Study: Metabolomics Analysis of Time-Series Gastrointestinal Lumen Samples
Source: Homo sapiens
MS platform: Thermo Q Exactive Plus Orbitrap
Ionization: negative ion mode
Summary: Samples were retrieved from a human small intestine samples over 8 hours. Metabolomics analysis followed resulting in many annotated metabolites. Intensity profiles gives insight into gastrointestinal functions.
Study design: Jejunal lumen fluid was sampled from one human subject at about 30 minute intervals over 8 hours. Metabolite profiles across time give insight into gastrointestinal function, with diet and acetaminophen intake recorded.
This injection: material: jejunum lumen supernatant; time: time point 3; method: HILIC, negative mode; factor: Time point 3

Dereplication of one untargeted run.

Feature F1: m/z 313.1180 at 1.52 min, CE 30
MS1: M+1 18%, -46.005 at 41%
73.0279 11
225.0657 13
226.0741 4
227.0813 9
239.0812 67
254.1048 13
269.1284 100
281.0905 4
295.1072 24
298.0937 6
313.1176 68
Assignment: Tentative composition C17H17N2O4-. Confidence 0.79.
Assigned peaks: 73.0279: C3H5O2- | 225.0657: C13H9N2O2- (C4H8O2 lost) | 227.0813: C13H11N2O2- (C4H6O2 lost) | 239.0812: C14H11N2O2- (C3H6O2 lost) | 254.1048: C15H14N2O2-• | 269.1284: C16H17N2O2- (CO2 lost) | 281.0905: C16H13N2O3- (CH4O lost) | 295.1072: C17H15N2O3- (H2O lost) | 313.1176: C17H17N2O4- (precursor)

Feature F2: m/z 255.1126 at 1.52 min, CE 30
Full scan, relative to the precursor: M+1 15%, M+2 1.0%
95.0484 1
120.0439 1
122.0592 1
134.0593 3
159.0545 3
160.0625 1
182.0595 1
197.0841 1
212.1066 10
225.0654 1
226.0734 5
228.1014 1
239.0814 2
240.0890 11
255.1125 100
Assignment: The ion is C15H15N2O2-. Confidence 1.00.
Assigned peaks: 95.0484: C6H7O- | 120.0439: C7H6NO- | 122.0592: C7H8NO- | 134.0593: C8H8NO- | 159.0545: C9H7N2O- (C6H8O lost) | 182.0595: C12H8NO- (C3H7NO lost) | 212.1066: C14H14NO- (HNCO lost) | 225.0654: C13H9N2O2- (C2H6 lost) | 226.0734: C13H10N2O2-• | 228.1014: C14H14NO2- (HCN lost) | 239.0814: C14H11N2O2- (CH4 lost) | 240.0890: C14H12N2O2-• | 255.1125: C15H15N2O2- (precursor)

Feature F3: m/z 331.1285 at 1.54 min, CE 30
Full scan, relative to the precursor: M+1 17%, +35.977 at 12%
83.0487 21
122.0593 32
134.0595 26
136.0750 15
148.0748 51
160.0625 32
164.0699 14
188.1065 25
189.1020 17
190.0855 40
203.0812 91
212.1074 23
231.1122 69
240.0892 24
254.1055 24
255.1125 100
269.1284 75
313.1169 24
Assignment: Tentative composition C17H19N2O5-. This ion alone may not settle the call. Confidence 0.78.
Assigned peaks: 83.0487: C5H7O- | 122.0593: C7H8NO- | 134.0595: C8H8NO- | 136.0750: C8H10NO- | 148.0748: C9H10NO- | 160.0625: C9H8N2O-• | 164.0699: C9H10NO2- | 188.1065: C12H14NO- | 189.1020: C11H13N2O- | 190.0855: C11H12NO2- | 203.0812: C11H11N2O2- | 212.1074: C14H14NO- | 231.1122: C13H15N2O2- | 240.0892: C14H12N2O2-• | 255.1125: C15H15N2O2- (C2H4O3 lost) | 269.1284: C16H17N2O2- (CH2O3 lost) | 313.1169: C17H17N2O4- (H2O lost)

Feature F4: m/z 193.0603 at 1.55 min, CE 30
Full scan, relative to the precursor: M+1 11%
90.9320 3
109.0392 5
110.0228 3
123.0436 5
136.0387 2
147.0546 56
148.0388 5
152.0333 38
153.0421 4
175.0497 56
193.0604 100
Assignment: Tentative composition C9H9N2O3-. Confidence 0.90.
Assigned peaks: 109.0392: C5H5N2O- (C4H4O2 lost) | 110.0228: C5H4NO2- (C4H5NO lost) | 123.0436: C7H7O2- (C2H2N2O lost) | 136.0387: C7H6NO2- (C2H3NO lost) | 147.0546: C8H7N2O- (CH2O2 lost) | 148.0388: C8H6NO2- (CH3NO lost) | 152.0333: C7H6NO3- (C2H3N lost) | 175.0497: C9H7N2O2- (H2O lost) | 193.0604: C9H9N2O3- (precursor)

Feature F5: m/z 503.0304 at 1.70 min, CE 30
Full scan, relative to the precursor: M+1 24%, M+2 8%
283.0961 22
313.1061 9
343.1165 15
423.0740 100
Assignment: Likely formula C19H20O12S2 ([M-H]-, ion C19H19O12S2-). Confidence 0.98.
Structure candidates for C19H20O12S2 [M-H]-, most likely first: 0.07 COc1cc(C2OCC3C(c4ccc(OS(=O)(=O)O)c(O)c4)OCC23)ccc1OS(=O)(=O)O (in silico) | 0.06 COc1cc(C2OCC3C(c4ccc(O)c(OS(=O)(=O)O)c4)OCC23)ccc1OS(=O)(=O)O (in silico) | 0.03 COc1cc(C2OCC3C(c4ccc(OS(=O)(=O)O)c(OS(=O)(=O)O)c4)OCC23)ccc1O (in silico) | 0.84 none of these
Assigned peaks: 313.1061: C18H17O5- | 423.0740: C19H19O9S- (SO3 lost)

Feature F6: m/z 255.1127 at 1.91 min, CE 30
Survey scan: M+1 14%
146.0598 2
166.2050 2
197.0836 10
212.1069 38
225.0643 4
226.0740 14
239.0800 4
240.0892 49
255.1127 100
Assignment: The ion is C15H15N2O2-. Confidence 0.99.
Assigned peaks: 146.0598: C9H8NO- | 197.0836: C13H11NO-• | 212.1069: C14H14NO- (HNCO lost) | 225.0643: C13H9N2O2- (C2H6 lost) | 226.0740: C13H10N2O2-• | 239.0800: C14H11N2O2- (CH4 lost) | 240.0892: C14H12N2O2-• | 255.1127: C15H15N2O2- (precursor)

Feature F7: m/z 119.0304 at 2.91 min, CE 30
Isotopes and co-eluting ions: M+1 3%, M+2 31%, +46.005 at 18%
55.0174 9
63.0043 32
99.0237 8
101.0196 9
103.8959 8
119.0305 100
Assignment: Ion C5H5F2O-; neutral C5H6F2O, RDBE 2; structure open.
Assigned peaks: 55.0174: C3H3O- (C2H2F2 lost) | 63.0043: C2HF2- (C3H4O lost) | 99.0237: C5H4FO- (HF lost) | 101.0196: C5H3F2- (H2O lost) | 119.0305: C5H5F2O- (precursor)

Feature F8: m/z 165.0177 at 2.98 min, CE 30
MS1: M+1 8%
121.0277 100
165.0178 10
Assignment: Likely formula C8H6O4 ([M-H]-, ion C8H5O4-). Confidence 0.91.
Assigned peaks: 121.0277: C7H5O2- (CO2 lost) | 165.0178: C8H5O4- (precursor)

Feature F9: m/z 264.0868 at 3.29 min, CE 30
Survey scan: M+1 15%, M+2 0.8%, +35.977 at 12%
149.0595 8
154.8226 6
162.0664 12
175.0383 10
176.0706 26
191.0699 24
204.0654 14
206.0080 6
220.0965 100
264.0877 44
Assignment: The ion is C13H14NO5-. Confidence 0.99.
Assigned peaks: 149.0595: C9H9O2- | 162.0664: C10H10O2-• | 175.0383: C10H7O3- (C3H7NO2 lost) | 176.0706: C10H10NO2- (C3H4O3 lost) | 191.0699: C11H11O3- (C2H3NO2 lost) | 204.0654: C11H10NO3- (C2H4O2 lost) | 220.0965: C12H14NO3- (CO2 lost) | 264.0877: C13H14NO5- (precursor)

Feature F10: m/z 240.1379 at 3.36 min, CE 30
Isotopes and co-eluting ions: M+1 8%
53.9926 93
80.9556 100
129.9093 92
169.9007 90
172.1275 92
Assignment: No confident match or formula.

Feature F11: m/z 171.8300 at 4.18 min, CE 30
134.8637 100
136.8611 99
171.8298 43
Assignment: Not annotated.

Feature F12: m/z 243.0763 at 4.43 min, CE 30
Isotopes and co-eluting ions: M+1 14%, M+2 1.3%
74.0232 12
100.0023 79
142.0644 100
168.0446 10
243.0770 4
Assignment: The ion is C13H11N2O3-. Confidence 1.00.
Assigned peaks: 74.0232: C2H4NO2- | 100.0023: C3H2NO3- | 142.0644: C10H8N- | 168.0446: C11H6NO- (C2H5NO2 lost) | 243.0770: C13H11N2O3- (precursor)

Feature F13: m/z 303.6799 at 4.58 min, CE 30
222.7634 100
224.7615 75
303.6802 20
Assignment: No confident match or formula.

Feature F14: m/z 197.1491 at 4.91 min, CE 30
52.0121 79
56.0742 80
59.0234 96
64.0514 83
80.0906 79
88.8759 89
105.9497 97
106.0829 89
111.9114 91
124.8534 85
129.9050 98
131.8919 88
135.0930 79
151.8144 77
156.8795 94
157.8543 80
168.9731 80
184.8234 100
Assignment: No annotation.

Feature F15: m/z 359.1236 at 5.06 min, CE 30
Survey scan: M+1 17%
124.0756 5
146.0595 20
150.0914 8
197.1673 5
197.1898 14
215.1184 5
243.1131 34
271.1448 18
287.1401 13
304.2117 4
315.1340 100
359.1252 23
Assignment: Likely formula C18H20N2O6 ([M-H]-, ion C18H19N2O6-). Class: Tetrapyrroles and derivatives. Confidence 0.97.
Structure candidates for C18H20N2O6 [M-H]-, most likely first: 0.12 CC1=C(CCC(=O)O)C(=Cc2[nH]c(C=O)c(C)c2CCC(=O)O)NC1=O (in silico) | 0.88 none of these
Assigned peaks: 124.0756: C7H10NO- | 146.0595: C9H8NO- | 150.0914: C9H12NO- | 215.1184: C13H15N2O- | 243.1131: C14H15N2O2- | 315.1340: C17H19N2O4- (CO2 lost) | 359.1252: C18H19N2O6- (precursor)

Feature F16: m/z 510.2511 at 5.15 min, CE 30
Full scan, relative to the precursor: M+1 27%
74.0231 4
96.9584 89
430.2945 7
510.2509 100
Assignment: Likely formula C26H41NO7S ([M-H]-, ion C26H40NO7S-). Confidence 0.99.
Structure candidates for C26H41NO7S [M-H]-, most likely first: 0.49 CC(CCC(=O)NCC(=O)O)C1CCC2C3CC=C4CC(OS(=O)(=O)O)CCC4(C)C3CCC12C | 0.51 none of these
Assigned peaks: 74.0231: C2H4NO2- | 96.9584: HO4S- | 430.2945: C26H40NO4- (SO3 lost) | 510.2509: C26H40NO7S- (precursor)

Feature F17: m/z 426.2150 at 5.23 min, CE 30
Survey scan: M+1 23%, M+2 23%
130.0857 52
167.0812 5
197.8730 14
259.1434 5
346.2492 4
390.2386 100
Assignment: Likely formula C21H33N3O4 ([M+Cl]-, ion C21H33ClN3O4-). This ion alone may not settle the call. Confidence 0.91.
Assigned peaks: 130.0857: C6H12NO2- | 167.0812: C8H11N2O2- | 390.2386: C21H32N3O4- (HCl lost)

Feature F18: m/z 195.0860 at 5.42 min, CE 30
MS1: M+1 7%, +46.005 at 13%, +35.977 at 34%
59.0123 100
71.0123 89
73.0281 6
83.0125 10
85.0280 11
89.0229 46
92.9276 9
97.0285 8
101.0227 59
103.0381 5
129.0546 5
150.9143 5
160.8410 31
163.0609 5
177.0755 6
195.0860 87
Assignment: Level 3: related to the [M-H]- ion of Mannitol, OCC(O)C(O)C(O)C(O)CO, with +CH2 (+14.0157 Da). 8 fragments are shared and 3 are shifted. Formula C7H16O6, [M-H]-. Reads as one more CH2 (methylated form or homolog). The link is tentative.
Assigned peaks: 59.0123: C2H3O2- | 71.0123: C3H3O2- | 73.0281: C3H5O2- | 83.0125: C4H3O2- | 85.0280: C4H5O2- | 89.0229: C3H5O3- | 97.0285: C5H5O2- (C2H10O4 lost) | 101.0227: C4H5O3- (C3H10O3 lost) | 103.0381: C4H7O3- (C3H8O3 lost) | 129.0546: C6H9O3- (CH6O3 lost) | 177.0755: C7H13O5- (H2O lost) | 195.0860: C7H15O6- (precursor)

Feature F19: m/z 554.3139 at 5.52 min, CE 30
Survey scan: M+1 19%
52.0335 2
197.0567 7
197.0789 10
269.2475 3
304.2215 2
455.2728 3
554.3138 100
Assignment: No confident match or formula.

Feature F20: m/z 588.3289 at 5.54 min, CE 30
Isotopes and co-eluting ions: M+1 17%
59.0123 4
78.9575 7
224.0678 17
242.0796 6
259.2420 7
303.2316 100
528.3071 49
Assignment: The ion is C27H52NNaO9P-. This ion alone may not settle the call. Confidence 0.97.
Assigned peaks: 59.0123: C2H3O2- | 78.9575: O3P- | 242.0796: C14H12NO3- | 259.2420: C19H31- | 303.2316: C20H31O2-

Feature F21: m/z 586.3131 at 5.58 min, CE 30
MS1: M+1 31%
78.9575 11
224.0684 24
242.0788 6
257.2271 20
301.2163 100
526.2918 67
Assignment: The ion is C27H50NNaO9P-. This ion alone may not settle the call. Confidence 0.98.
Assigned peaks: 78.9575: O3P- | 301.2163: C20H29O2-

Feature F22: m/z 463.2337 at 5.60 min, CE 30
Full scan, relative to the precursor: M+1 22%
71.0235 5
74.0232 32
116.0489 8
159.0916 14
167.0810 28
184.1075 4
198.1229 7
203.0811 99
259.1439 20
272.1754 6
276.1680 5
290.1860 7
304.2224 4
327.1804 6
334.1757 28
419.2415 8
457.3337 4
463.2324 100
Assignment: The ion is C26H31N4O4-. Confidence 0.99.
Assigned peaks: 71.0235: C2H3N2O- | 74.0232: C2H4NO2- | 116.0489: C8H6N- | 159.0916: C10H11N2- | 167.0810: C8H11N2O2- | 184.1075: C8H14N3O2- | 198.1229: C9H16N3O2- | 203.0811: C11H11N2O2- | 259.1439: C15H19N2O2- | 276.1680: C15H22N3O2- | 327.1804: C18H23N4O2- | 419.2415: C25H31N4O2- (CO2 lost) | 463.2324: C26H31N4O4- (precursor)

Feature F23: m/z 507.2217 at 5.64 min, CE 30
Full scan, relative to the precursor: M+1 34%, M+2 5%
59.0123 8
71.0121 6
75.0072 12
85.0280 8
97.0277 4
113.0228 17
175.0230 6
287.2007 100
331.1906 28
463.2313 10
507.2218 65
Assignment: Likely formula C26H36O10 ([M-H]-, ion C26H35O10-). Confidence 0.98.
Assigned peaks: 59.0123: C2H3O2- | 71.0121: C3H3O2- | 75.0072: C2H3O3- | 85.0280: C4H5O2- | 97.0277: C5H5O2- | 113.0228: C5H5O3- | 175.0230: C6H7O6- | 287.2007: C19H27O2- | 331.1906: C20H27O4- | 463.2313: C25H35O8- (CO2 lost) | 507.2218: C26H35O10- (precursor)

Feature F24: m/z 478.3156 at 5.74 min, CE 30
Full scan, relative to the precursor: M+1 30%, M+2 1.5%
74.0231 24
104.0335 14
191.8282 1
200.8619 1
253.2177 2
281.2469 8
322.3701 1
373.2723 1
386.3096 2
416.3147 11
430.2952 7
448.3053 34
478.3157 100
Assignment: Likely formula C27H45NO6 ([M-H]-, ion C27H44NO6-). Class: Steroids and steroid derivatives. Confidence 0.99.
Assigned peaks: 74.0231: C2H4NO2- | 104.0335: C3H6NO3- | 281.2469: C18H33O2- | 373.2723: C24H37O3- | 416.3147: C26H42NO3- (CH2O3 lost) | 448.3053: C26H42NO5- (CH2O lost) | 478.3157: C27H44NO6- (precursor)

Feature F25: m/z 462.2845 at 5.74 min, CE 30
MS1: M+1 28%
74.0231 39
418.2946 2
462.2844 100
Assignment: Likely formula C26H41NO6 ([M-H]-, ion C26H40NO6-). Confidence 0.98.
Assigned peaks: 74.0231: C2H4NO2- | 418.2946: C25H40NO4- (CO2 lost) | 462.2844: C26H40NO6- (precursor)

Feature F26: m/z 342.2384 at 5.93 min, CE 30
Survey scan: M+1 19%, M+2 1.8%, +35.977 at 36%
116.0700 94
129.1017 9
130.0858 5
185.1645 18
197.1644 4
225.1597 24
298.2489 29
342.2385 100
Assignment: The ion is C17H32N3O4-. Confidence 1.00.
Assigned peaks: 116.0700: C5H10NO2- | 129.1017: C6H13N2O- | 130.0858: C6H12NO2- | 185.1645: C10H21N2O- | 197.1644: C11H21N2O- | 225.1597: C12H21N2O2- | 298.2489: C16H32N3O2- (CO2 lost) | 342.2385: C17H32N3O4- (precursor)

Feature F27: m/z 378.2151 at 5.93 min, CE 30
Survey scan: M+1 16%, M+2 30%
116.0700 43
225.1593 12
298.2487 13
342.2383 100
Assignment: Likely formula C17H33N3O4 ([M+Cl]-, ion C17H33ClN3O4-). Confidence 0.96.
Assigned peaks: 116.0700: C5H10NO2- | 225.1593: C12H21N2O2- | 298.2487: C16H32N3O2- (CHClO2 lost) | 342.2383: C17H32N3O4- (HCl lost)

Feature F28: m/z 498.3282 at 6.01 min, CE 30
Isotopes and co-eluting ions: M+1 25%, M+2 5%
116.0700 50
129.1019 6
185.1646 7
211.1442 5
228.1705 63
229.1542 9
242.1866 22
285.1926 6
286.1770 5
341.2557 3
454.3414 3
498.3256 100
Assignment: Likely formula C24H45N5O6 ([M-H]-, ion C24H44N5O6-). Confidence 0.99.
Assigned peaks: 116.0700: C5H10NO2- | 129.1019: C6H13N2O- | 185.1646: C10H21N2O- | 211.1442: C11H19N2O2- | 228.1705: C11H22N3O2- | 229.1542: C11H21N2O3- | 341.2557: C22H33N2O- | 498.3256: C24H44N5O6- (precursor)

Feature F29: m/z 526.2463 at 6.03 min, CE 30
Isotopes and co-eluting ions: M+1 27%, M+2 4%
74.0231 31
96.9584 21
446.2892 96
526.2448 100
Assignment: Likely formula C26H41NO8S ([M-H]-, ion C26H40NO8S-). Class: Steroids and steroid derivatives. Confidence 0.95.
Structure candidates for C26H41NO8S [M-H]-, most likely first: 0.11 CC(CCC(=O)NCC(=O)O)C1CCC2C3C(=O)CC4CC(OS(=O)(=O)O)CCC4(C)C3CCC12C (in silico) | 0.89 none of these
Assigned peaks: 74.0231: C2H4NO2- | 96.9584: HO4S- | 446.2892: C26H40NO5- (SO3 lost) | 526.2448: C26H40NO8S- (precursor)
